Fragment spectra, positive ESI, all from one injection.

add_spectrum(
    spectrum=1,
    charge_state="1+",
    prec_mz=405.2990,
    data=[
    (69.0702, 5, "C5H9+"),
    (81.0701, 5, "C6H9+"),
    (95.0854, 16, "C7H11+"),
    (106.8872, 3),
    (107.0848, 4),
    (109.1014, 5, "C8H13+"),
    (116.8788, 3),
    (123.1169, 5, "C9H15+"),
    (150.0669, 3),
    (151.0753, 100, "C9H11O2+"),
    (152.0798, 7),
    (159.1167, 3),
    (173.1318, 3),
    (191.1069, 17, "C12H15O2+"),
    (205.1218, 6, "C13H17O2+"),
    (292.2697, 3),
    (331.1151, 3),
    (405.2974, 5, "precursor")
]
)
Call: Composition C25H41O4+; not identified further. RT = 7.4 min

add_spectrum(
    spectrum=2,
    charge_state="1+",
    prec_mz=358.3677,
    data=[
    (55.0547, 6, "C4H7+"),
    (57.0704, 6, "C4H9+"),
    (60.0448, 100, "C2H6NO+"),
    (67.0545, 11, "C5H7+"),
    (69.0703, 10, "C5H9+"),
    (71.0859, 2),
    (81.0700, 17, "C6H9+"),
    (83.0855, 10, "C6H11+"),
    (95.0854, 19, "C7H11+"),
    (97.1013, 10, "C7H13+"),
    (109.1009, 11, "C8H13+"),
    (111.1167, 3),
    (123.1168, 5, "C9H15+"),
    (147.1175, 1),
    (239.0737, 1),
    (296.3318, 2),
    (310.3462, 21, "C21H44N+ (loss of CH4O2)"),
    (317.2058, 3),
    (322.3469, 12, "C22H44N+ (loss of 2 H2O)"),
    (340.3575, 90, "C22H46NO+ (loss of H2O)"),
    (341.3612, 11),
    (358.3682, 26, "precursor")
]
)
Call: C22H48NO2+; most likely C22H47NO2 as [M+H]+. No structure assigned. RT = 7.4 min

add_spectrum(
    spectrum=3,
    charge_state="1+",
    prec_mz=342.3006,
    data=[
    (57.0704, 18, "C4H9+"),
    (67.0549, 3, "C5H7+"),
    (69.0702, 5, "C5H9+"),
    (71.0858, 17, "C5H11+"),
    (76.0396, 100, "C2H6NO2+"),
    (81.0700, 11, "C6H9+"),
    (83.0856, 6, "C6H11+"),
    (85.1013, 7, "C6H13+"),
    (95.0857, 16, "C7H11+"),
    (97.1012, 6, "C7H13+"),
    (109.1014, 6, "C8H13+"),
    (121.1006, 3, "C9H13+"),
    (123.1170, 5, "C9H15+"),
    (228.8607, 3),
    (275.9850, 3),
    (284.2584, 6),
    (324.3637, 6)
]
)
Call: Formula C20H39NO3, ion [M+H]+. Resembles N-Stearoylglycine (CCCCCCCCCCCCCCCCCC(=O)NCC(=O)O) but not peak for peak; possibly an isomer. The spectrum does not place double bonds or branches. RT = 8.0 min

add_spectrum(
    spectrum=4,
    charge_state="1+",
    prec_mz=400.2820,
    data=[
    (72.9729, 4),
    (81.0701, 8, "C6H9+"),
    (95.0855, 10, "C7H11+"),
    (109.1011, 10, "C8H13+"),
    (123.1168, 6, "C9H15+"),
    (135.0807, 7, "C9H11O+"),
    (145.1014, 5, "C11H13+"),
    (149.0961, 5, "C10H13O+"),
    (209.1333, 5, "C16H17+"),
    (235.0517, 5),
    (311.2938, 100),
    (319.7454, 5),
    (396.8837, 5),
    (400.2809, 63, "precursor")
]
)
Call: Composition C23H39NNaO3+; not identified further. Likely class: Carboxylic acids and derivatives. This ion alone may not settle the call. RT = 7.6 min

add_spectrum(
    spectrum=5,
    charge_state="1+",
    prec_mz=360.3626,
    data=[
    (58.0657, 10, "C3H8N+"),
    (91.0542, 36, "C7H7+"),
    (190.1749, 7),
    (268.3005, 26, "C18H38N+ (loss of C7H8)"),
    (360.3618, 100, "precursor")
]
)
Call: Cetalkonium, CCCCCCCCCCCCCCCC[N+](C)(C)Cc1ccccc1 or a close isomer (C25H46N, [M]+). RT = 7.6 min.
Chance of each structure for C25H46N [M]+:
  Cetalkonium, CCCCCCCCCCCCCCCC[N+](C)(C)Cc1ccccc1 (0.97)
  something else (0.03)

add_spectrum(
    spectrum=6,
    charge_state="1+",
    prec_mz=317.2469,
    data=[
    (55.0547, 5, "C4H7+"),
    (56.9653, 1),
    (57.0705, 1),
    (67.0546, 1),
    (69.0702, 9, "C5H9+"),
    (81.0698, 2),
    (83.0856, 7, "C6H11+"),
    (95.0854, 2),
    (97.1010, 5, "C7H13+"),
    (109.1007, 1),
    (111.1168, 2),
    (123.0440, 100, "C7H7O2+"),
    (124.0475, 5),
    (137.0598, 11, "C8H9O2+"),
    (149.0597, 17, "C9H9O2+"),
    (151.0751, 1),
    (158.0391, 1),
    (163.0753, 33, "C10H11O2+"),
    (177.0908, 6, "C11H13O2+"),
    (219.1399, 1),
    (301.3538, 1),
    (317.2476, 29, "precursor")
]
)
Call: Composition C21H33O2+; not identified further. RT = 7.5 min

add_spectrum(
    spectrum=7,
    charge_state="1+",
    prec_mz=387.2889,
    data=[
    (69.0701, 4, "C5H9+"),
    (81.0700, 5, "C6H9+"),
    (83.0856, 4),
    (95.0853, 8, "C7H11+"),
    (97.1012, 4),
    (109.1010, 4, "C8H13+"),
    (135.0801, 8, "C9H11O+"),
    (139.0752, 4),
    (151.0752, 41, "C9H11O2+"),
    (161.0958, 13, "C11H13O+"),
    (163.1116, 4),
    (175.1116, 50, "C12H15O+"),
    (177.0909, 43, "C11H13O2+"),
    (187.1111, 5, "C13H15O+"),
    (189.1272, 30, "C13H17O+"),
    (191.1064, 100, "C12H15O2+"),
    (192.1099, 5),
    (203.1434, 4),
    (205.1222, 42, "C13H17O2+"),
    (206.1257, 3),
    (369.2778, 6, "C25H37O2+ (loss of H2O)"),
    (387.2892, 41, "precursor")
]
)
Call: Tentative composition C25H39O3+. RT = 7.4 min

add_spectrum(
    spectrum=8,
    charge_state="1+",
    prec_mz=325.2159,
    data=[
    (67.0546, 14, "C5H7+"),
    (79.0544, 17, "C6H7+"),
    (81.0701, 24, "C6H9+"),
    (91.0542, 14, "C7H7+"),
    (93.0699, 31, "C7H9+"),
    (95.0854, 19, "C7H11+"),
    (105.0699, 20, "C8H9+"),
    (107.0491, 17, "C7H7O+"),
    (107.0856, 20, "C8H11+"),
    (119.0857, 13, "C9H11+"),
    (121.0648, 16, "C8H9O+"),
    (121.1012, 41, "C9H13+"),
    (133.0648, 45, "C9H9O+"),
    (133.1010, 14, "C10H13+"),
    (135.1168, 28, "C10H15+"),
    (147.0805, 42, "C10H11O+"),
    (147.1169, 18, "C11H15+"),
    (159.0803, 14, "C11H11O+"),
    (161.0961, 16, "C11H13O+"),
    (161.1327, 16, "C12H17+"),
    (307.2054, 17, "C22H27O+ (loss of H2O)"),
    (325.2157, 100, "precursor")
]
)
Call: Composition C22H29O2+; not identified further. RT = 7.9 min

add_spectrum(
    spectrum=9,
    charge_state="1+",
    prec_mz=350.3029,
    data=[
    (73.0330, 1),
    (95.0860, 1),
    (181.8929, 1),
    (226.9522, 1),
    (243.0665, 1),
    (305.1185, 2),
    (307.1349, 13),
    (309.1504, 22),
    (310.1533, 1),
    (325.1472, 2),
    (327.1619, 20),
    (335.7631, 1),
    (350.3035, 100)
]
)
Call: No annotation. RT = 7.7 min

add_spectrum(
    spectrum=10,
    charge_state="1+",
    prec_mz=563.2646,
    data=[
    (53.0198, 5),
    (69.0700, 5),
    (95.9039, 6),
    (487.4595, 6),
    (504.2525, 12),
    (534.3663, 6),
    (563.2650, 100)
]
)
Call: No confident match or formula. RT = 7.7 min

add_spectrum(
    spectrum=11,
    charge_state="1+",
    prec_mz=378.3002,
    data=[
    (57.0704, 2, "C4H9+"),
    (67.0546, 2, "C5H7+"),
    (69.0704, 1, "C5H9+"),
    (70.0654, 53, "C4H8N+"),
    (71.0859, 1, "C5H11+"),
    (81.0701, 4, "C6H9+"),
    (85.1012, 1, "C6H13+"),
    (89.0597, 9),
    (93.0703, 1, "C7H9+"),
    (95.0857, 4, "C7H11+"),
    (109.1015, 1, "C8H13+"),
    (116.0706, 100, "C5H10NO2+"),
    (117.0742, 1),
    (121.1013, 1, "C9H13+"),
    (133.0858, 2),
    (140.1798, 1),
    (247.2346, 1),
    (332.2950, 1, "C22H38NO+ (loss of CH2O2)"),
    (378.3012, 11, "precursor")
]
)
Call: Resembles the [M+H-H2O]+ spectrum of 3-hydroxyhexadecanoyl proline (CCCCCCCCCCCCCC(O)CC(=O)N1CCCC1C(=O)O, m/z 352.2846); the precursor differs by +C2H2. Ion formula C23H40NO3+. Likely change: C2H2 more (two carbons and a double bond). RT = 7.6 min

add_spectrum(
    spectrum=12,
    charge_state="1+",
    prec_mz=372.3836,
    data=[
    (55.0548, 6, "C4H7+"),
    (57.0705, 4),
    (60.0448, 100, "C2H6NO+"),
    (67.0546, 9, "C5H7+"),
    (69.0703, 9, "C5H9+"),
    (81.0701, 22, "C6H9+"),
    (83.0856, 7, "C6H11+"),
    (95.0858, 24, "C7H11+"),
    (97.1013, 8, "C7H13+"),
    (109.1014, 6, "C8H13+"),
    (123.1169, 5, "C9H15+"),
    (295.0635, 4),
    (324.3622, 21, "C22H46N+ (loss of CH4O2)"),
    (336.3622, 6, "C23H46N+ (loss of 2 H2O)"),
    (354.3730, 90, "C23H48NO+ (loss of H2O)"),
    (355.3758, 9),
    (372.3827, 24, "precursor")
]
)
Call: C23H50NO2+; most likely C23H49NO2 as [M+H]+. No structure assigned. RT = 7.7 min

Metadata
Source: Homo sapiens
Mass spectrometer: Q Exactive
This injection: treatment: sleep restriction/sleep loss; material: stool; time: visit 2; method: C18 reverse phase, positive mode, Q Exactive; extract: ethanol-water (9:1)
Data set: ONR Primary - Stool
